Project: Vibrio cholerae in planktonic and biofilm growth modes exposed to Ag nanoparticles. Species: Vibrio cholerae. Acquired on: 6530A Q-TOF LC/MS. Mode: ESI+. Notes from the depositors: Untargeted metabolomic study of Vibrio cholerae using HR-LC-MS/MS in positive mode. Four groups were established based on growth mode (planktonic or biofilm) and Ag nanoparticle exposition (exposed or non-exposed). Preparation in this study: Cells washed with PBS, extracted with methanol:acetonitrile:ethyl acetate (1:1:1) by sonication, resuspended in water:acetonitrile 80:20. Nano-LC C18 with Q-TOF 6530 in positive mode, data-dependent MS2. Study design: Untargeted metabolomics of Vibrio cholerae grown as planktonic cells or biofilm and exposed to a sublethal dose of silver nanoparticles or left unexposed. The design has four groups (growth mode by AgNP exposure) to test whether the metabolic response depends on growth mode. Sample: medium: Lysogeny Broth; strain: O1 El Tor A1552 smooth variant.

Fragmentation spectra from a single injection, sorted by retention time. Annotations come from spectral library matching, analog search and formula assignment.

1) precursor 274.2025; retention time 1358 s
55.055 , 148 [C4H7+]; 69.067 , 56; 73.066 , 40 [C4H9O+]; 76.040 , 999 [C2H6NO2+ loss of C12H22O2]; 83.084 , 221; 123.115 , 51; 139.106 , 63; 214.181 , 73 [C12H24NO2+ loss of C2H4O2]
ID: C14H28NO4+; most likely C14H27NO4 as [M+H]+. No structure assigned. Class: Carboxylic acids and derivatives.

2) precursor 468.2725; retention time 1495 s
57.030 , 511; 62.063 , 84; 111.078 , 200; 114.044 , 56; 117.053 , 999 [C5H9O3+]; 155.013 , 360; 173.020 , 210 [C3H10O6P+]; 309.237 , 63
ID: Composition C21H43NO8P+; not identified further. Class: Glycerophospholipids.

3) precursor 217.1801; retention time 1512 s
55.053 , 42 [C4H7+ loss of C8H18O3]; 57.071 , 132; 69.069 , 999 [C5H9+ loss of C7H16O3]; 71.047 , 42; 83.085 , 135 [C6H11+ loss of C6H14O3]; 89.059 , 46; 111.116 , 617 [C8H15+ loss of C4H10O3]
ID: C12H25O3+; most likely C12H24O3 as [M+H]+. No structure assigned.
Possible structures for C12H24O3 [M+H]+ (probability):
CC(C)C(=O)OCC(C)(C)C(O)C(C)C (28%)
(1-hydroxy-2,2,4-trimethylpentan-3-yl) 2-methylpropanoate, CC(C)C(=O)OC(C(C)C)C(C)(C)CO (7%)
3-hydroxy-2,4,4-trimethylpentyl 2-methylpropanoate, CC(C)C(=O)OCC(C)C(O)C(C)(C)C (3%)
CC(C)C(=O)OC(C(C)CO)C(C)(C)C (3%)
none of these (59%)

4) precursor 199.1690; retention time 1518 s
55.055 , 107 [C4H7+ loss of C8H16O2]; 57.069 , 97 [C4H9+ loss of C8H14O2]; 69.070 , 999 [C5H9+ loss of C7H14O2]; 71.049 , 164 [C4H7O+ loss of C8H16O]; 83.084 , 45 [C6H11+ loss of C6H12O2]; 111.116 , 229 [C8H15+ loss of C4H8O2]; 181.113 , 41
ID: Composition C12H23O2+; not identified further.
Possible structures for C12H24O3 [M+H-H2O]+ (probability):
CC(C)C(=O)OCC(C)(C)C(O)C(C)C (11%)
none of these (89%)

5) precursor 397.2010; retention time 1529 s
55.054 , 125 [C4H7+]; 69.034 , 185 [C4H5O+]; 83.049 , 117 [C5H7O+]; 115.041 , 45; 119.085 , 999 [C9H11+]; 133.063 , 152; 334.244 , 30
ID: Composition C24H29O5+; not identified further.
Possible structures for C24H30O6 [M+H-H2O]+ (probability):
Dimethyldibenzylidene sorbitol, Cc1ccc(C2OC3COC(c4ccc(C)c(C)c4)OC3C(C(O)CO)O2)cc1C (21%)
Cc1ccc(C)c(C2OC3COC(c4cc(C)ccc4C)OC3C(C(O)CO)O2)c1 (7%)
none of these (72%)

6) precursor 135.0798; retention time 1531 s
65.038 , 244 [C5H5+ loss of C4H6O]; 91.054 , 999 [C7H7+ loss of C2H4O]; 92.058 , 88; 105.068 , 291; 107.084 , 430
ID: C9H11O+; most likely C9H10O as [M+H]+. No structure assigned. Class: Benzene and substituted derivatives.
Possible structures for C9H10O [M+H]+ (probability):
3,4-Dimethylbenzaldehyde, Cc1ccc(C=O)cc1C (10%)
2,4-Dimethylbenzaldehyde, Cc1ccc(C=O)c(C)c1 (10%)
none of these (80%)

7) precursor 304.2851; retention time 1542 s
56.050 , 147 [C3H6N+]; 57.070 , 132 [C4H9+]; 58.065 , 123 [C3H8N+]; 68.049 , 32; 71.083 , 75; 74.061 , 79 [C3H8NO+]; 88.075 , 229 [C4H10NO+]; 104.071 , 39; 118.084 , 118; 122.080 , 210; 256.265 , 999 [C16H34NO+ loss of CH4O2]; 286.271 , 52; 304.285 , 768 [C17H38NO3+ precursor]
ID: Composition C17H38NO3+; not identified further.
Possible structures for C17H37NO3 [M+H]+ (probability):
N,N-bis(2-hydroxyethyl)tridecan-1-amine oxide, CCCCCCCCCCCCC[N+]([O-])(CCO)CCO (52%)
none of these (48%)

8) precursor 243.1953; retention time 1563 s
55.053 , 157 [C4H7+ loss of C10H20O3]; 57.071 , 509 [C4H9+ loss of C10H18O3]; 67.054 , 402 [C5H7+ loss of C9H20O3]; 69.069 , 121 [C5H9+ loss of C9H18O3]; 73.065 , 52 [C4H9O+ loss of C10H18O2]; 81.069 , 420 [C6H9+ loss of C8H18O3]; 83.083 , 206; 93.067 , 179; 95.086 , 999 [C7H11+ loss of C7H16O3]; 97.101 , 150 [C7H13+ loss of C7H14O3]; 99.041 , 43; 105.063 , 69; 105.081 , 48; 109.099 , 699; 114.088 , 39; 121.093 , 35; 123.119 , 109; 133.100 , 139 [C10H13+ loss of C4H14O3]; 137.085 , 80; 149.132 , 30; 165.160 , 61; 207.180 , 43
ID: Composition C14H27O3+; not identified further.
Possible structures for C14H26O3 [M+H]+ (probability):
[(Z)-12-hydroxydodec-9-enyl] acetate, CC(=O)OCCCCCCCCC=CCCO (15%)
none of these (85%)

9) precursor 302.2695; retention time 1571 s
70.064 , 173; 73.028 , 225 [C3H5O2+]; 88.076 , 999 [C4H10NO+]; 106.086 , 857 [C4H12NO2+ loss of C13H24O]; 109.095 , 37; 116.068 , 115; 213.169 , 46; 241.216 , 534 [C15H29O2+ loss of C2H7NO]; 284.249 , 39; 302.272 , 87 [C17H36NO3+ precursor]
ID: C17H36NO3+; most likely C17H35NO3 as [M+H]+. No structure assigned. Class: Fatty Acyls.
Possible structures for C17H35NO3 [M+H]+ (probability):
N,N-bis(2-hydroxyethyl)tridecanamide, CCCCCCCCCCCCC(=O)N(CCO)CCO (16%)
none of these (84%)

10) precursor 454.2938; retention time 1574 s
57.068 , 999; 62.056 , 154; 71.085 , 400 [C5H11+]; 85.099 , 100; 95.088 , 161; 97.098 , 140; 98.058 , 325; 99.021 , 60 [CH8O3P+]; 137.125 , 71; 155.008 , 270; 213.033 , 162; 219.122 , 141; 282.272 , 200; 313.273 , 710 [C19H37O3+ loss of C2H8NO4P]; 402.034 , 52
ID: Lipid: LPE 16:0 (C21H44NO7P, [M+H]+).

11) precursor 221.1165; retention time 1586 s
57.067 , 759; 71.048 , 42; 85.063 , 54; 95.049 , 84 [C6H7O+ loss of C7H10O2]; 109.062 , 178; 111.044 , 91 [C6H7O2+ loss of C7H10O]; 115.056 , 95; 125.059 , 321 [C7H9O2+ loss of C6H8O]; 137.060 , 999 [C8H9O2+ loss of C5H8O]; 147.078 , 56; 149.100 , 130; 151.115 , 108; 165.054 , 660 [C9H9O3+ loss of C4H8]; 179.106 , 63 [C11H15O2+ loss of C2H2O]; 193.123 , 165 [C12H17O2+ loss of CO]; 217.020 , 58; 221.115 , 510 [C13H17O3+ precursor]
ID: Composition C13H17O3+; not identified further.

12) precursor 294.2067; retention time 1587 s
57.071 , 81 [C4H9+]; 91.053 , 152 [C7H7+]; 111.041 , 87; 137.060 , 268 [C8H9O2+ loss of C9H19NO]; 140.112 , 88; 149.101 , 71; 151.078 , 115; 151.103 , 71; 163.074 , 58; 165.051 , 811; 171.120 , 99; 175.113 , 46; 179.114 , 139; 193.119 , 52; 221.116 , 999 [C13H17O3+ loss of C4H11N]; 222.223 , 40 [C15H28N+ loss of C2O3]; 277.189 , 120
ID: Composition C17H28NO3+; not identified further.

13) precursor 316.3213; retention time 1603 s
57.070 , 233 [C4H9+]; 62.053 , 26; 70.062 , 52; 71.084 , 63; 85.100 , 27 [C6H13+]; 86.053 , 24; 88.077 , 167; 102.087 , 48; 106.086 , 511; 116.072 , 22; 118.072 , 17; 298.310 , 98 [C19H40NO+ loss of H2O]; 316.321 , 999 [C19H42NO2+ precursor]
ID: Composition C19H42NO2+; not identified further.

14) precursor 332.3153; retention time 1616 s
56.048 , 113; 57.071 , 172 [C4H9+]; 58.064 , 121 [C3H8N+]; 60.043 , 94 [C2H6NO+]; 71.085 , 78 [C5H11+]; 71.935 , 32; 74.060 , 115 [C3H8NO+]; 88.076 , 325 [C4H10NO+]; 118.085 , 73 [C5H12NO2+]; 122.078 , 198; 284.296 , 999 [C18H38NO+ loss of CH4O2]; 314.306 , 131 [C19H40NO2+ loss of H2O]; 332.314 , 758 [C19H42NO3+ precursor]
ID: Composition C19H42NO3+; not identified further. Class: Organonitrogen compounds.
Possible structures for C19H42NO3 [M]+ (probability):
CCCCCCCCCCCCCCC[N+](O)(CCO)CCO (in silico) (14%)
none of these (86%)

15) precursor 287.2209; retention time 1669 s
55.054 , 121 [C4H7+]; 57.069 , 70; 69.070 , 999 [C5H9+]; 83.086 , 81 [C6H11+]; 111.116 , 761 [C8H15+ loss of C8H16O4]
ID: [M+H]+, C16H30O4, CC(C)C(=O)OCC(C)(C)C(OC(=O)C(C)C)C(C)C, 2,2,4-Trimethyl-1,3-pentadienol diisobutyrate [level 2]. (Carboxylic acids and derivatives)

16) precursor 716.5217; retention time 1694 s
55.017 , 75 [C3H3O+]; 55.054 , 447 [C4H7+]; 57.067 , 330; 69.069 , 999 [C5H9+]; 71.047 , 145; 81.068 , 334; 83.083 , 186; 95.081 , 255; 97.098 , 231; 98.052 , 103; 109.102 , 293 [C8H13+]; 111.081 , 159 [C7H11O+]; 121.098 , 150; 123.113 , 392; 125.098 , 194; 135.114 , 257; 149.131 , 157 [C11H17+]; 161.120 , 223; 165.108 , 182; 219.208 , 75; 237.223 , 218 [C16H29O+]; 265.247 , 162; 266.992 , 91; 280.255 , 184; 304.277 , 182; 311.285 , 91; 391.301 , 203 [C28H39O+]; 575.495 , 234
ID: [M+H]+ of PE 34:2, C39H74NO8P.

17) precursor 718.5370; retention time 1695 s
55.055 , 683 [C4H7+]; 57.070 , 670 [C4H9+]; 67.052 , 188; 69.069 , 546 [C5H9+]; 71.083 , 309; 72.086 , 124; 81.066 , 349; 83.085 , 469 [C6H11+]; 85.099 , 175; 95.083 , 571; 97.101 , 999 [C7H13+]; 99.110 , 284; 107.085 , 212 [C8H11+]; 109.101 , 644 [C8H13+]; 113.099 , 162; 121.101 , 422 [C9H13+]; 122.078 , 251; 124.120 , 110; 135.113 , 172; 137.129 , 370; 151.148 , 138 [C11H19+]; 163.149 , 116 [C12H19+]; 219.208 , 160; 256.261 , 124; 280.255 , 280; 304.280 , 457; 308.289 , 145; 577.519 , 234 [C37H69O4+ loss of C2H8NO4P]
ID: C39H77NO8P+; most likely C39H73O8P as [M+NH4]+. No structure assigned. Class: Glycerophospholipids.

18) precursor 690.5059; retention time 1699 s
55.050 , 91; 57.032 , 80 [C3H5O+]; 57.068 , 328; 67.053 , 378; 69.071 , 425; 71.086 , 912 [C5H11+]; 81.070 , 195 [C6H9+]; 83.087 , 999 [C6H11+]; 85.099 , 103; 93.070 , 234 [C7H9+]; 95.085 , 282 [C7H11+]; 97.101 , 281 [C7H13+]; 107.089 , 248; 109.100 , 193 [C8H13+]; 120.087 , 106; 121.100 , 104 [C9H13+]; 123.112 , 114; 135.113 , 208; 138.134 , 79; 139.107 , 122; 149.131 , 133; 177.159 , 103; 237.201 , 139; 280.256 , 286; 282.281 , 185 [C18H36NO+]; 313.287 , 120 [C23H37+]; 327.968 , 81; 549.494 , 97
ID: [M+H]+ of PE 32:1, C37H72NO8P.

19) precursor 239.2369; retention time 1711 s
55.053 , 175 [C4H7+ loss of C12H24O]; 57.070 , 999 [C4H9+ loss of C12H22O]; 67.054 , 545 [C5H7+ loss of C11H24O]; 69.070 , 177 [C5H9+ loss of C11H22O]; 71.083 , 336; 79.050 , 45; 81.068 , 87; 85.101 , 163 [C6H13+ loss of C10H18O]; 95.085 , 217 [C7H11+ loss of C9H20O]; 109.098 , 105; 123.113 , 148; 137.119 , 34
ID: Composition C16H31O+; not identified further.

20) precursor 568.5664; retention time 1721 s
57.070 , 223 [C4H9+]; 69.067 , 74; 70.065 , 46; 71.083 , 143; 73.026 , 96; 79.046 , 37; 85.102 , 47 [C6H13+]; 88.077 , 370; 95.083 , 44; 102.094 , 208; 107.086 , 112 [C8H11+]; 135.082 , 30; 137.133 , 36; 235.197 , 87; 283.265 , 810 [C18H35O2+]; 283.887 , 49; 284.295 , 999 [C18H38NO+]; 300.275 , 83; 302.308 , 36; 311.212 , 30; 311.294 , 971 [C20H39O2+]; 312.326 , 937 [C20H42NO+]; 330.337 , 180 [C20H44NO2+]; 568.568 , 533 [C36H74NO3+ precursor]
ID: Composition C36H74NO3+; not identified further. Class: Fatty Acyls.

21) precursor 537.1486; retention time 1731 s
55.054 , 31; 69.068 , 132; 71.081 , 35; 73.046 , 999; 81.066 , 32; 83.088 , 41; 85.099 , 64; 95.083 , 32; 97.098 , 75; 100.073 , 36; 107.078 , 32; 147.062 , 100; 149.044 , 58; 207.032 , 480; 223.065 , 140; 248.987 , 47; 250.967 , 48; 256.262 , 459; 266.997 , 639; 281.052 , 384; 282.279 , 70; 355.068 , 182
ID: No confident match or formula.

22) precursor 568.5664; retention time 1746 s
55.059 , 42; 57.070 , 276 [C4H9+]; 69.062 , 113; 70.066 , 98; 71.087 , 130 [C5H11+]; 84.077 , 94; 85.100 , 36; 88.074 , 263; 97.102 , 78 [C7H13+]; 102.088 , 46; 106.086 , 40; 109.099 , 69; 184.076 , 50; 268.303 , 49; 283.261 , 647 [C18H35O2+]; 284.294 , 952 [C18H38NO+]; 286.310 , 62 [C18H40NO+]; 302.309 , 33; 311.292 , 950 [C20H39O2+]; 312.327 , 999 [C20H42NO+]; 313.327 , 67; 330.333 , 55; 568.575 , 124
ID: Composition C36H74NO3+; not identified further. Class: Fatty Acyls.
